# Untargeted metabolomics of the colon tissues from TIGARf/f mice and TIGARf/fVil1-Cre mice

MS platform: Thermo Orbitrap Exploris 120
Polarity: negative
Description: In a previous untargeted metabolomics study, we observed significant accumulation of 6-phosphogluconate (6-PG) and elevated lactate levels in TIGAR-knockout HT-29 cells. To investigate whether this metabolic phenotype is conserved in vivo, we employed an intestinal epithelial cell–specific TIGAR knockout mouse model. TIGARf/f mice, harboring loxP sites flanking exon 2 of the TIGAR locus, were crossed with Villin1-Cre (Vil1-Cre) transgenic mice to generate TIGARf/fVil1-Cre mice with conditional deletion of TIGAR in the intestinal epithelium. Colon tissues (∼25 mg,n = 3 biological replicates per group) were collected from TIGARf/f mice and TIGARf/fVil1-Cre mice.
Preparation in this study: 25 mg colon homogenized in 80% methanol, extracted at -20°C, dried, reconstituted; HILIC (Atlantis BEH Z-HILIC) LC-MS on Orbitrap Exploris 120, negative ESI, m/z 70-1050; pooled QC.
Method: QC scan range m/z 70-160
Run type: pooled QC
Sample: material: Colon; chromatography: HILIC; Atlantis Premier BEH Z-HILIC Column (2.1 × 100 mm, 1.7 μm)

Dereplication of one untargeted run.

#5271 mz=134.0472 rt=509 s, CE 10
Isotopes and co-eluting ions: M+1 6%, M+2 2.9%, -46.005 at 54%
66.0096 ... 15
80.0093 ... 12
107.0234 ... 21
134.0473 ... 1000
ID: Ion formula C5H4N5-; adduct and structure open.

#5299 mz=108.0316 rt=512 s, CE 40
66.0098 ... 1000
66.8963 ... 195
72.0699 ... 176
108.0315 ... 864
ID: Likely formula C3H3N5 ([M-H]-, ion C3H2N5-).

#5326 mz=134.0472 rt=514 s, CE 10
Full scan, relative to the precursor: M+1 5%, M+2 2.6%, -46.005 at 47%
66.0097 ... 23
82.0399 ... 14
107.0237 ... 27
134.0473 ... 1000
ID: Ion formula C5H4N5-; adduct and structure open.

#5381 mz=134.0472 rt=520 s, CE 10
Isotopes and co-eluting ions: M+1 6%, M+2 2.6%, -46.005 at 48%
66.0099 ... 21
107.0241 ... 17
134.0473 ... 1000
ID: Ion formula C5H4N5-; adduct and structure open.

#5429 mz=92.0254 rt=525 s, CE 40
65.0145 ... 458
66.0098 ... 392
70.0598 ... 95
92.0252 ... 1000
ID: Likely formula C4H3N3 ([M-H]-, ion C4H2N3-).
Peak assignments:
65.0145 = C3HN2- (HCN lost)
92.0252 = C4H2N3- (precursor)

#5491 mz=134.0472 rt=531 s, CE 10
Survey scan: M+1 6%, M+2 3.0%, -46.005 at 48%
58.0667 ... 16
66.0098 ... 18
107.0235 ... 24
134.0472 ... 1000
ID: Ion formula C5H4N5-; adduct and structure open.

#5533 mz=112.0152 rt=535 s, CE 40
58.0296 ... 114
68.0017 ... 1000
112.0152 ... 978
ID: Ion formula C3H2N3O2-; adduct and structure open.
Peak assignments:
68.0017 = C2N2O-•
112.0152 = C3H2N3O2- (precursor)

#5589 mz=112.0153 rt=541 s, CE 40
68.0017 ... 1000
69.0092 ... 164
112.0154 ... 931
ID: Likely formula C3H3N3O2 ([M-H]-, ion C3H2N3O2-).
Peak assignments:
68.0017 = C2N2O-•
69.0092 = C2HN2O- (HNCO lost)
112.0154 = C3H2N3O2- (precursor)

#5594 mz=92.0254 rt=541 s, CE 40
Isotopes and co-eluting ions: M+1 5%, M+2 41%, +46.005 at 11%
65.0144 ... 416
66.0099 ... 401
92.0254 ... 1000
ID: Likely formula C4H3N3 ([M-H]-, ion C4H2N3-).
Peak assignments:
65.0144 = C3HN2- (HCN lost)
92.0254 = C4H2N3- (precursor)

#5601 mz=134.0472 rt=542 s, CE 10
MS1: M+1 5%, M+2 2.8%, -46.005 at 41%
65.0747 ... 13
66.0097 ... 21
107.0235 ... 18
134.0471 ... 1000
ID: Ion formula C5H4N5-; adduct and structure open.

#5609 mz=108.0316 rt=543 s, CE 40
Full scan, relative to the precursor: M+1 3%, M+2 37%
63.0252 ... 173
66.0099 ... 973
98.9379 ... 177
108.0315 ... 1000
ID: Likely formula C3H3N5 ([M-H]-, ion C3H2N5-).

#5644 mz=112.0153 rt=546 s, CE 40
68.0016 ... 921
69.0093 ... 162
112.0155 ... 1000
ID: Likely formula C3H3N3O2 ([M-H]-, ion C3H2N3O2-).
Peak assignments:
68.0016 = C2N2O-•
69.0093 = C2HN2O- (HNCO lost)
112.0155 = C3H2N3O2- (precursor)
